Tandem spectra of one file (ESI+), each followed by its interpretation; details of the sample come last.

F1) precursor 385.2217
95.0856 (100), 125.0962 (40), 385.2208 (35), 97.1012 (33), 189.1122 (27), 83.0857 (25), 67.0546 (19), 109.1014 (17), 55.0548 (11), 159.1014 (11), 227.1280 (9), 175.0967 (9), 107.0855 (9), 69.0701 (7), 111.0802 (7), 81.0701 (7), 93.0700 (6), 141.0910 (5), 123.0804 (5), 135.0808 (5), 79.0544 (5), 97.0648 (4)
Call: Level 4: C20H33O7+. Observed at 4.0 min.
Assigned peaks: 55.0548 C4H7+; 67.0546 C5H7+; 69.0701 C5H9+; 79.0544 C6H7+; 81.0701 C6H9+; 83.0857 C6H11+; 93.0700 C7H9+; 95.0856 C7H11+; 97.0648 C6H9O+; 97.1012 C7H13+; 107.0855 C8H11+; 109.1014 C8H13+; 111.0802 C7H11O+; 123.0804 C8H11O+; 125.0962 C8H13O+; 135.0808 C9H11O+; 141.0910 C8H13O2+; 159.1014 C8H15O3+; 175.0967 C8H15O4+; 189.1122 C9H17O4+ (C11H16O3 lost); 227.1280 C12H19O4+ (C8H14O3 lost); 385.2208 C20H33O7+ (precursor)

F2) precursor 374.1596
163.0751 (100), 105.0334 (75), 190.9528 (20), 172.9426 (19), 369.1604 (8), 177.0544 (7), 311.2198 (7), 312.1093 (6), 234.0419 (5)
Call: C20H24NO6+; most likely C20H20O6 as [M+NH4]+. No structure assigned. Likely class: Benzene and substituted derivatives. Observed at 5.4 min.
Assigned peaks: 105.0334 C7H5O+; 163.0751 C10H11O2+; 177.0544 C10H9O3+ (C10H15NO3 lost)

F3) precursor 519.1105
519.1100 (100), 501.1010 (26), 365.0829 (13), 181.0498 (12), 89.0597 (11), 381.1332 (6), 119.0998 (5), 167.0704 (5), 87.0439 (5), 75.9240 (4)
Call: Composition C22H24NaO13+; not identified further. Observed at 2.8 min.
Structure candidates for C22H24O13 [M+Na]+, most likely first: 0.12 COc1cc(C(=O)OCC2OC(Oc3ccc(O)c(C(=O)O)c3)C(O)C(O)C2O)cc(OC)c1O; 0.04 COc1cc(C(=O)OCC2OC(Oc3cc(C(=O)O)ccc3O)C(O)C(O)C2O)cc(OC)c1O; 0.84 something else
Assigned peaks: 87.0439 C4H7O2+; 89.0597 C4H9O2+; 167.0704 C9H11O3+; 181.0498 C9H9O4+; 501.1010 C22H22NaO12+ (H2O lost); 519.1100 C22H24NaO13+ (precursor)

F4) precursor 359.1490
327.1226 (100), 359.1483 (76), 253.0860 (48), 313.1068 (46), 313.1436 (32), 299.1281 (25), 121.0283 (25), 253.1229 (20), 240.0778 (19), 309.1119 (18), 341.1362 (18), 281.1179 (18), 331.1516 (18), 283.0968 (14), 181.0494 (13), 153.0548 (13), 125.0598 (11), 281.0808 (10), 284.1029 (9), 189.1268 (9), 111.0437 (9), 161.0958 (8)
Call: C20H23O6+; most likely C20H22O6 as [M+H]+. No structure assigned. Likely class: 2-arylbenzofuran flavonoids. Observed at 3.4 min.
Structure candidates for C20H22O6 [M+H]+, most likely first: 0.49 COc1cc(-c2cc3cc(CCCO)cc(OC)c3o2)cc(OC)c1O; 0.51 something else
Assigned peaks: 111.0437 C6H7O2+; 121.0283 C7H5O2+; 125.0598 C7H9O2+; 153.0548 C8H9O3+; 161.0958 C11H13O+ (C9H10O5 lost); 181.0494 C9H9O4+ (C11H14O2 lost); 189.1268 C13H17O+ (C7H6O5 lost); 240.0778 C15H12O3+•; 253.0860 C16H13O3+ (C4H10O3 lost); 253.1229 C17H17O2+ (C3H6O4 lost); 281.0808 C17H13O4+ (C3H10O2 lost); 281.1179 C18H17O3+ (C2H6O3 lost); 283.0968 C17H15O4+ (C3H8O2 lost); 299.1281 C18H19O4+ (C2H4O2 lost); 309.1119 C19H17O4+ (CH6O2 lost); 313.1068 C18H17O5+ (C2H6O lost); 313.1436 C19H21O4+ (CH2O2 lost); 327.1226 C19H19O5+ (CH4O lost); 359.1483 C20H23O6+ (precursor)

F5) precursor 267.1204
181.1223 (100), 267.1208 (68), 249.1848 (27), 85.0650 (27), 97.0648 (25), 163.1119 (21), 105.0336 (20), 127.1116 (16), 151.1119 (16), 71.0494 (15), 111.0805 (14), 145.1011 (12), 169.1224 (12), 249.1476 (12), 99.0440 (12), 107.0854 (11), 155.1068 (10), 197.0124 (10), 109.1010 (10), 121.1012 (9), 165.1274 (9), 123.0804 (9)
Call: Composition C12H20NaO5+; not identified further. Another ion of the same compound would help confirm this. Observed at 3.0 min.
Assigned peaks: 71.0494 C4H7O+ (C8H13NaO4 lost); 85.0650 C5H9O+ (C7H11NaO4 lost); 97.0648 C6H9O+ (C6H11NaO4 lost); 99.0440 C5H7O2+ (C7H13NaO3 lost); 105.0336 C7H5O+ (C5H15NaO4 lost); 107.0854 C8H11+ (C4H9NaO5 lost); 109.1010 C8H13+ (C4H7NaO5 lost); 111.0805 C7H11O+ (C5H9NaO4 lost); 121.1012 C9H13+ (C3H7NaO5 lost); 123.0804 C8H11O+ (C4H9NaO4 lost); 127.1116 C8H15O+ (C4H5NaO4 lost); 145.1011 C11H13+ (CH7NaO5 lost); 151.1119 C10H15O+ (C2H5NaO4 lost); 155.1068 C9H15O2+ (C3H5NaO3 lost); 163.1119 C11H15O+ (CH5NaO4 lost); 165.1274 C11H17O+ (CH3NaO4 lost); 169.1224 C10H17O2+ (C2H3NaO3 lost); 181.1223 C11H17O2+ (CH3NaO3 lost); 267.1208 C12H20NaO5+ (precursor)

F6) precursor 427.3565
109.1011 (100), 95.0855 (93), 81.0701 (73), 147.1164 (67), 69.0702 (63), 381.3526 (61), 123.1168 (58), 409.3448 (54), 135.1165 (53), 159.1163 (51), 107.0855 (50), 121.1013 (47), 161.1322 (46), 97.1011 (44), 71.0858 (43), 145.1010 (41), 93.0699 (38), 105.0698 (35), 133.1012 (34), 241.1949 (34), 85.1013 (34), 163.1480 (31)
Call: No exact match. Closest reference: 22R-hydroxycholesterol (LMST01010086), CC(C)CCC(O)C(C)C1CCC2C3CC=C4CC(O)CCC4(C)C3CCC12C ([M+H-H2O]+ 385.3465), shifted by +42.0106 (+C2H2O). (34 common, 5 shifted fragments) Ion formula C29H47O2+. The formula is firmer than the structure. Observed at 7.1 min.
Assigned peaks: 69.0702 C5H9+; 71.0858 C5H11+; 81.0701 C6H9+; 93.0699 C7H9+; 95.0855 C7H11+; 97.1011 C7H13+; 105.0698 C8H9+; 107.0855 C8H11+; 109.1011 C8H13+; 121.1013 C9H13+; 123.1168 C9H15+; 133.1012 C10H13+; 135.1165 C10H15+; 145.1010 C11H13+; 147.1164 C11H15+; 159.1163 C12H15+; 161.1322 C12H17+; 163.1480 C12H19+; 241.1949 C18H25+ (C11H22O2 lost)

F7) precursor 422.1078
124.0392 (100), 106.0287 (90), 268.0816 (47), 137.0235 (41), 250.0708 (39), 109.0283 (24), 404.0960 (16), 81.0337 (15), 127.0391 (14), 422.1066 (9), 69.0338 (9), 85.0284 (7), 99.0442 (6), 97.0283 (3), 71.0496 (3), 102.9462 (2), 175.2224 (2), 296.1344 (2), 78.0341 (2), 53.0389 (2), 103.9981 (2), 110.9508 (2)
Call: Composition C19H20NO10+; not identified further. Observed at 2.4 min.
Assigned peaks: 69.0338 C4H5O+; 81.0337 C5H5O+; 85.0284 C4H5O2+; 99.0442 C5H7O2+; 106.0287 C6H4NO+; 109.0283 C6H5O2+; 124.0392 C6H6NO2+; 127.0391 C6H7O3+; 137.0235 C7H5O3+; 250.0708 C12H12NO5+ (C7H8O5 lost); 268.0816 C12H14NO6+ (C7H6O4 lost); 422.1066 C19H20NO10+ (precursor)

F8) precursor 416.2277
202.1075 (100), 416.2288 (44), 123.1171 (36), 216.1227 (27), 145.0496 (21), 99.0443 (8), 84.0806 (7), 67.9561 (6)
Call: C20H34NO8+; most likely C20H33NO8 as [M+H]+. No structure assigned. Observed at 2.5 min.
Structure candidates for C20H33NO8 [M+H]+, most likely first: 0.21 COC(=O)CCC(=O)OC1CC(C)(C)N(CCOC(=O)CCC(=O)O)C(C)(C)C1 (in silico); 0.79 something else
Assigned peaks: 84.0806 C5H10N+; 99.0443 C5H7O2+; 123.1171 C9H15+; 145.0496 C6H9O4+; 202.1075 C9H16NO4+; 216.1227 C10H18NO4+; 416.2288 C20H34NO8+ (precursor)

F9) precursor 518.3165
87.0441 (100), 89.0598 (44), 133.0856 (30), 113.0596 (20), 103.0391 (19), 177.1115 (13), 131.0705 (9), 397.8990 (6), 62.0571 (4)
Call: C22H48NO12+; most likely C22H44O12 as [M+NH4]+. No structure assigned. Likely class: Carboxylic acids and derivatives. Observed at 2.6 min.
Structure candidates for C22H44O12 [M+NH4]+, most likely first: 0.21 CC(=O)OCCOCCOCCOCCOCCOCCOCCOCCOCCOCCO (in silico); 0.03 COC(=O)CCOCCOCCOCCOCCOCCOCCOCCOCCOCCO; 0.76 something else
Assigned peaks: 87.0441 C4H7O2+; 89.0598 C4H9O2+; 103.0391 C4H7O3+; 113.0596 C6H9O2+; 131.0705 C6H11O3+; 133.0856 C6H13O3+; 177.1115 C8H17O4+

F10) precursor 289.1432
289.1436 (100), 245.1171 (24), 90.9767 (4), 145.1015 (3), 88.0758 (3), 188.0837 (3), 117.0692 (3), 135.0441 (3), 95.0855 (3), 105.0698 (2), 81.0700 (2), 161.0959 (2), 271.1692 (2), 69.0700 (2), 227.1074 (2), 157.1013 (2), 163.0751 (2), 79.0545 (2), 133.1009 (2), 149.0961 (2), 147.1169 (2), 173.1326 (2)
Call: Composition C17H21O4+; not identified further. Observed at 4.5 min.
Assigned peaks: 69.0700 C5H9+; 79.0545 C6H7+; 81.0700 C6H9+; 95.0855 C7H11+ (C10H10O4 lost); 105.0698 C8H9+ (C9H12O4 lost); 117.0692 C9H9+ (C8H12O4 lost); 133.1009 C10H13+ (C7H8O4 lost); 135.0441 C8H7O2+ (C9H14O2 lost); 145.1015 C11H13+ (C6H8O4 lost); 147.1169 C11H15+ (C6H6O4 lost); 149.0961 C10H13O+ (C7H8O3 lost); 157.1013 C12H13+ (C5H8O4 lost); 161.0959 C11H13O+ (C6H8O3 lost); 163.0751 C10H11O2+ (C7H10O2 lost); 173.1326 C13H17+ (C4H4O4 lost); 188.0837 C12H12O2+•; 227.1074 C15H15O2+ (C2H6O2 lost); 245.1171 C15H17O3+ (C2H4O lost); 289.1436 C17H21O4+ (precursor)

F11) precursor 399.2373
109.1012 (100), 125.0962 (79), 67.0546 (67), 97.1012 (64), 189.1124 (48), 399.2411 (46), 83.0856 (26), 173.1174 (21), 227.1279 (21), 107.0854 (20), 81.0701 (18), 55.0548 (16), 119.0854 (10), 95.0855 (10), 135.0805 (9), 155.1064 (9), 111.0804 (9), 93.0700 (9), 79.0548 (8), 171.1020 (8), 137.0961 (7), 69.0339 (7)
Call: Composition C21H35O7+; not identified further. Observed at 4.2 min.
Assigned peaks: 55.0548 C4H7+; 67.0546 C5H7+; 69.0339 C4H5O+; 79.0548 C6H7+; 81.0701 C6H9+; 83.0856 C6H11+; 93.0700 C7H9+; 95.0855 C7H11+; 97.1012 C7H13+; 107.0854 C8H11+; 109.1012 C8H13+; 111.0804 C7H11O+; 119.0854 C9H11+; 125.0962 C8H13O+; 135.0805 C9H11O+; 137.0961 C9H13O+; 155.1064 C9H15O2+; 171.1020 C9H15O3+; 173.1174 C9H17O3+; 189.1124 C9H17O4+; 227.1279 C12H19O4+ (C9H16O3 lost); 399.2411 C21H35O7+ (precursor)

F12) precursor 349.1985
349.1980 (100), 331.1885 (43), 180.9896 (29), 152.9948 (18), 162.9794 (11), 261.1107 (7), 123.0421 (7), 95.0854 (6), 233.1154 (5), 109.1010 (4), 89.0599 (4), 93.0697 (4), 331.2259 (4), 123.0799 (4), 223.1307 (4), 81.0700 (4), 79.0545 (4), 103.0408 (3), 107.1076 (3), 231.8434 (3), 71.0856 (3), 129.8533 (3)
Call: C18H30NaO5+; most likely C18H30O5 as [M+Na]+. No structure assigned. Observed at 4.7 min.
Assigned peaks: 71.0856 C5H11+; 79.0545 C6H7+; 81.0700 C6H9+; 93.0697 C7H9+; 95.0854 C7H11+; 109.1010 C8H13+; 123.0421 C5H8NaO2+; 123.0799 C8H11O+; 223.1307 C11H20NaO3+ (C7H10O2 lost); 233.1154 C12H18NaO3+ (C6H12O2 lost); 331.1885 C18H28NaO4+ (H2O lost); 349.1980 C18H30NaO5+ (precursor)

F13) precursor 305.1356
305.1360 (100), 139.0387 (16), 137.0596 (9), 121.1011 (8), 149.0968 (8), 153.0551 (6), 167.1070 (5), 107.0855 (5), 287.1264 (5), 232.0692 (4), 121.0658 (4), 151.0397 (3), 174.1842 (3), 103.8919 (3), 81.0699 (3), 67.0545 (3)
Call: C15H22NaO5+; most likely C15H22O5 as [M+Na]+. No structure assigned. Likely class: Hydroxy acids and derivatives. Observed at 2.4 min.
Structure candidates for C15H22O5 [M+Na]+, most likely first: 0.31 Octyl gallate, CCCCCCCCOC(=O)c1cc(O)c(O)c(O)c1; 0.04 3,4-dimethyl-5-carboxypropyl-2-furanpentanoic acid, Cc1c(CCCCC(=O)O)oc(CCCC(=O)O)c1C; 0.03 3,4-dimethyl-5-carboxyethyl-2-furanhexanoic acid, Cc1c(CCCCCC(=O)O)oc(CCC(=O)O)c1C; 0.62 something else
Assigned peaks: 67.0545 C5H7+; 81.0699 C6H9+; 107.0855 C8H11+ (C7H11NaO5 lost); 121.1011 C9H13+ (C6H9NaO5 lost); 137.0596 C8H9O2+ (C7H13NaO3 lost); 139.0387 C7H7O3+ (C8H15NaO2 lost); 149.0968 C10H13O+ (C5H9NaO4 lost); 151.0397 C8H7O3+ (C7H15NaO2 lost); 153.0551 C8H9O3+ (C7H13NaO2 lost); 167.1070 C10H15O2+ (C5H7NaO3 lost); 305.1360 C15H22NaO5+ (precursor)

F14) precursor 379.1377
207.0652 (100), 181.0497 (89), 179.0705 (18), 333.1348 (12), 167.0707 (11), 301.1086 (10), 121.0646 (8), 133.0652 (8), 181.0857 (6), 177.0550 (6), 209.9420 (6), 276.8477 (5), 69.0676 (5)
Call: C19H23O8+; most likely C19H22O8 as [M+H]+. No structure assigned. Observed at 2.3 min.
Structure candidates for C19H22O8 [M+H]+, most likely first: 0.09 COc1cc(C(=O)C(CO)c2cc(OC)c(O)c(OC)c2)cc(OC)c1O; 0.07 COc1cc(C(=O)C(CO)Oc2c(OC)cccc2OC)cc(OC)c1O; 0.84 something else
Assigned peaks: 121.0646 C8H9O+; 133.0652 C9H9O+; 167.0707 C9H11O3+; 177.0550 C10H9O3+; 179.0705 C10H11O3+; 181.0497 C9H9O4+ (C10H14O4 lost); 181.0857 C10H13O3+ (C9H10O5 lost); 207.0652 C11H11O4+ (C8H12O4 lost)

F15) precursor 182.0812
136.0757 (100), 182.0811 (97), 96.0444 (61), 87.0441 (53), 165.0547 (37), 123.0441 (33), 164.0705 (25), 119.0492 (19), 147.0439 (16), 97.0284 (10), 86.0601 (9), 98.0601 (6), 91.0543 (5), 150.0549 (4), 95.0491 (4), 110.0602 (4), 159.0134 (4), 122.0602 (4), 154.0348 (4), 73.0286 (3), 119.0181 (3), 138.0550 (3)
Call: Composition C9H12NO3+; not identified further. Observed at 0.4 min.
Assigned peaks: 86.0601 C4H8NO+ (C5H4O2 lost); 87.0441 C4H7O2+ (C5H5NO lost); 91.0543 C7H7+ (C2H5NO3 lost); 96.0444 C5H6NO+ (C4H6O2 lost); 97.0284 C5H5O2+ (C4H7NO lost); 98.0601 C5H8NO+ (C4H4O2 lost); 119.0492 C8H7O+ (CH5NO2 lost); 123.0441 C7H7O2+ (C2H5NO lost); 136.0757 C8H10NO+ (CH2O2 lost); 147.0439 C9H7O2+ (H2O + NH3 lost); 164.0705 C9H10NO2+ (H2O lost); 165.0547 C9H9O3+ (NH3 lost); 182.0811 C9H12NO3+ (precursor)

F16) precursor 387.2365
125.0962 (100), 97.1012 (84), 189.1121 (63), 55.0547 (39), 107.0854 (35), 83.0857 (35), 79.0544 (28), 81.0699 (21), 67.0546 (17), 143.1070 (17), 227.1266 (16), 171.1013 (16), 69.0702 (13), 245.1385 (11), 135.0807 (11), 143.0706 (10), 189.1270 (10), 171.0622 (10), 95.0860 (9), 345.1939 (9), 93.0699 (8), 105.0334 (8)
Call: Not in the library, but it fragments like Dibutyl nonanedioate (CCCCOC(=O)CCCCCCCC(=O)OCCCC) offset by +86.0004 = +C3H2O3. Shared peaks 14, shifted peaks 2. That gives C20H34O7 ([M+H]+). The link is tentative. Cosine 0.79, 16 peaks. Observed at 4.6 min.
Assigned peaks: 55.0547 C4H7+; 67.0546 C5H7+; 69.0702 C5H9+; 79.0544 C6H7+; 81.0699 C6H9+; 83.0857 C6H11+; 93.0699 C7H9+; 97.1012 C7H13+; 107.0854 C8H11+; 125.0962 C8H13O+; 135.0807 C9H11O+; 143.0706 C7H11O3+; 143.1070 C8H15O2+; 171.1013 C9H15O3+

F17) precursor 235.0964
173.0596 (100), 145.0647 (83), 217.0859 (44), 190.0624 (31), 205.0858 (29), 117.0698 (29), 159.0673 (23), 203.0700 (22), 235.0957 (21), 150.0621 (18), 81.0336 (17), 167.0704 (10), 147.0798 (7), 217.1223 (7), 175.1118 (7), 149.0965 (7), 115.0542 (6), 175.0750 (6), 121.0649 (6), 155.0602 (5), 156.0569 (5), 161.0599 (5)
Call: Composition C13H15O4+; not identified further. Observed at 2.9 min.
Assigned peaks: 81.0336 C5H5O+ (C8H10O3 lost); 115.0542 C9H7+ (C4H8O4 lost); 117.0698 C9H9+ (C4H6O4 lost); 121.0649 C8H9O+ (C5H6O3 lost); 145.0647 C10H9O+ (C3H6O3 lost); 147.0798 C10H11O+ (C3H4O3 lost); 149.0965 C10H13O+ (C3H2O3 lost); 161.0599 C10H9O2+ (C3H6O2 lost); 167.0704 C9H11O3+ (C4H4O lost); 173.0596 C11H9O2+ (C2H6O2 lost); 175.0750 C11H11O2+ (C2H4O2 lost); 190.0624 C11H10O3+•; 203.0700 C12H11O3+ (CH4O lost); 205.0858 C12H13O3+ (CH2O lost); 217.0859 C13H13O3+ (H2O lost); 235.0957 C13H15O4+ (precursor)

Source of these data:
Sample origin: Homo sapiens
Acquired on: Q Exactive
Preparation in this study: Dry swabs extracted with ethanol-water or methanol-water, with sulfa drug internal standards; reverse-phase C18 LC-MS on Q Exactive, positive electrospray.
Treatment: bacteriophage therapy with antibiotics
Extract: ethanol-water (1:1)
Method: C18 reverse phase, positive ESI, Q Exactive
Clinical group: Staphylococcus aureus device infection
Time: day 23
Material: nasal cavity swab
Dataset: Bacteriophage
MassIVE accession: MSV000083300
